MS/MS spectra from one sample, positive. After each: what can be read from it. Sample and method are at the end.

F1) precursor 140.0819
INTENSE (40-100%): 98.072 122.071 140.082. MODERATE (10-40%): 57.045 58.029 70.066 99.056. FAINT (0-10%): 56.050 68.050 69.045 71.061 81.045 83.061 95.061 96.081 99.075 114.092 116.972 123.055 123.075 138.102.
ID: Likely formula C6H9N3O ([M+H]+, ion C6H10N3O+). It comes off at 4.2 min.
Peak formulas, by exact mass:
140.082 C6H10N3O+ precursor
123.055 C6H7N2O+ loss of NH3
122.071 C6H8N3+ loss of H2O
99.056 C4H7N2O+ loss of C2H3N
98.072 C4H8N3+ loss of C2H2O
95.061 C5H7N2+ loss of CH3NO
81.045 C4H5N2+ loss of C2H5NO
71.061 C3H7N2+ loss of C3H3NO
70.066 C4H8N+ loss of C2H2N2O
58.029 C2H4NO+ loss of C4H6N2
57.045 C2H5N2+ loss of C4H5NO
56.050 C3H6N+ loss of C3H4N2O

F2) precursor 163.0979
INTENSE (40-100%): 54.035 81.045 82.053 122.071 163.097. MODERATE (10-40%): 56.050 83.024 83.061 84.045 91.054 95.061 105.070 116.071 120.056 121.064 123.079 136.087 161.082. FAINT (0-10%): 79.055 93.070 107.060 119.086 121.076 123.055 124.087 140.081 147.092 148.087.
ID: Ion formula C8H11N4+; adduct and structure open. It comes off at 4.3 min.
Peak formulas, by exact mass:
163.097 C8H11N4+ precursor
136.087 C7H10N3+ loss of HCN
124.087 C6H10N3+ loss of C2HN
123.079 C6H9N3+•
122.071 C6H8N3+ loss of C2H3N
121.076 C7H9N2+ loss of CH2N2
121.064 C6H7N3+•
120.056 C6H6N3+ loss of C2H5N
107.060 C6H7N2+ loss of C2H4N2
95.061 C5H7N2+ loss of C3H4N2
83.061 C4H7N2+ loss of C4H4N2
81.045 C4H5N2+ loss of C4H6N2
79.055 C6H7+ loss of C2H4N4
56.050 C3H6N+
54.035 C3H4N+

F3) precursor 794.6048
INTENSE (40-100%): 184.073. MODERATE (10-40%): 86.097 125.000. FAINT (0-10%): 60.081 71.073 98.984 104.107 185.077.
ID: Level 3: PC O-38:5 | C46H84NO7P | [M+H]+. It comes off at 4.3 min.
Peak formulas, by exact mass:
184.073 C5H15NO4P+
125.000 C2H6O4P+
86.097 C5H12N+
60.081 C3H10N+

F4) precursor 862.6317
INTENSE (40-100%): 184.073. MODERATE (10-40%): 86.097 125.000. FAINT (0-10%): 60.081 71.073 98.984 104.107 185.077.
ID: Level 3: PC 42:6 | C50H88NO8P | [M+H]+. Only the total of carbons and double bonds is known. It comes off at 4.3 min.
Peak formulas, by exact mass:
184.073 C5H15NO4P+
125.000 C2H6O4P+
86.097 C5H12N+
60.081 C3H10N+

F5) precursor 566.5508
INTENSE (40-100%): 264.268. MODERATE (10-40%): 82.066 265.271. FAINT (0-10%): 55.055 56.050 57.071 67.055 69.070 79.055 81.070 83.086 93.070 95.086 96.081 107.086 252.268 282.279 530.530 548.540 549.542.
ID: ceramide; Cer 18:1;O2/18:0; C36H71NO3; [M+H]+. It comes off at 4.3 min.
Peak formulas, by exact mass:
548.540 C36H70NO2+ loss of H2O
282.279 C18H36NO+
264.268 C18H34N+
252.268 C17H34N+
96.081 C6H10N+
82.066 C5H8N+
81.070 C6H9+
79.055 C6H7+
67.055 C5H7+
56.050 C3H6N+

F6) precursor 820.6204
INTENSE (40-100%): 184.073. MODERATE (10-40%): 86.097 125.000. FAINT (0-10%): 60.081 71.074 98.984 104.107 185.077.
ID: [M+H]+ of PC O-40:6, C48H86NO7P (rule-based lipid annotation). Sum composition; the individual chains are not resolved. It comes off at 4.3 min.
Peak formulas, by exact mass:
184.073 C5H15NO4P+
125.000 C2H6O4P+
86.097 C5H12N+
60.081 C3H10N+

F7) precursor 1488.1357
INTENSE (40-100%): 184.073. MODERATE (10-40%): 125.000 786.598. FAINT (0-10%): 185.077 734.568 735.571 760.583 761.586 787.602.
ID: Unknown. It comes off at 4.3 min.

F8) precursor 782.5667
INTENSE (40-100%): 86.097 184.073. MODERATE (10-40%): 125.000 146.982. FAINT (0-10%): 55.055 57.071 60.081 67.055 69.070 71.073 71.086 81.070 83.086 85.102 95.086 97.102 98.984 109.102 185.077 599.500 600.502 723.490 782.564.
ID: Ion formula C42H82NNaO8P+; adduct and structure open. Class: Glycerophospholipids. It comes off at 4.3 min.
Peak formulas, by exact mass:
782.564 C42H82NNaO8P+ precursor
599.500 C37H68NaO4+
146.982 C2H5NaO4P+
95.086 C7H11+
86.097 C5H12N+
81.070 C6H9+
71.086 C5H11+
69.070 C5H9+
67.055 C5H7+
60.081 C3H10N+
57.071 C4H9+

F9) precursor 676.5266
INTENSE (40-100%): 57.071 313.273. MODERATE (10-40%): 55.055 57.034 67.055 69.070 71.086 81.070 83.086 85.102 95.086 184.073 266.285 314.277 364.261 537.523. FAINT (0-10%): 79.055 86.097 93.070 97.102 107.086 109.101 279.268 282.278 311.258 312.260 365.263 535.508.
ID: Ion formula C37H75NO7P+; adduct and structure open. Class: Glycerophospholipids. It comes off at 4.3 min.
Peak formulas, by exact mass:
537.523 C35H69O3+
535.508 C35H67O3+
364.261 C18H39NO4P+
313.273 C19H37O3+
311.258 C19H35O3+
279.268 C19H35O+
266.285 C18H36N+
184.073 C5H15NO4P+
109.101 C8H13+
97.102 C7H13+
95.086 C7H11+
93.070 C7H9+
86.097 C5H12N+
85.102 C6H13+
83.086 C6H11+
81.070 C6H9+
79.055 C6H7+
71.086 C5H11+
69.070 C5H9+
67.055 C5H7+
57.071 C4H9+
57.034 C3H5O+
55.055 C4H7+

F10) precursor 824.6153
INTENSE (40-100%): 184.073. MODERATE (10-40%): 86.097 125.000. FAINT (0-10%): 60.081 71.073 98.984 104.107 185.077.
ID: Ion formula C47H87NO8P+; adduct and structure open. Class: Glycerophospholipids. It comes off at 4.3 min.
Peak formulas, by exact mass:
184.073 C5H15NO4P+
125.000 C2H6O4P+
86.097 C5H12N+
60.081 C3H10N+

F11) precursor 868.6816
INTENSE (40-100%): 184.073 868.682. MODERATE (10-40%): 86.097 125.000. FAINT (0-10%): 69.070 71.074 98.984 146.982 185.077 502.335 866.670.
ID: Likely formula C50H94NO8P ([M+H]+, ion C50H95NO8P+). Class: Glycerophospholipids. It comes off at 4.4 min.
Peak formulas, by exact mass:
868.682 C50H95NO8P+ precursor
184.073 C5H15NO4P+
125.000 C2H6O4P+
86.097 C5H12N+

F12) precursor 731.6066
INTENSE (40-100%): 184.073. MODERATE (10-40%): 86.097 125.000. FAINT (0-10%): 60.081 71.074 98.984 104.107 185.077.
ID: sphingomyelin; SM 36:1;O2; C41H83N2O6P; [M+H]+. It comes off at 4.4 min.
Peak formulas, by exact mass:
184.073 C5H15NO4P+
125.000 C2H6O4P+
86.097 C5H12N+
60.081 C3H10N+

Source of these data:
Source: Mus musculus
Instrument: Q Exactive Plus
Preparation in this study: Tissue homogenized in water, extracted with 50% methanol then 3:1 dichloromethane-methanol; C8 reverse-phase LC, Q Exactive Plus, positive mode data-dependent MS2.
Sample metadata: material: large intestine tissue; intestine segment position: C; treatment: benznidazole; health: acute Chagas disease (T. cruzi infected); time: 10 days of treatment
Dataset: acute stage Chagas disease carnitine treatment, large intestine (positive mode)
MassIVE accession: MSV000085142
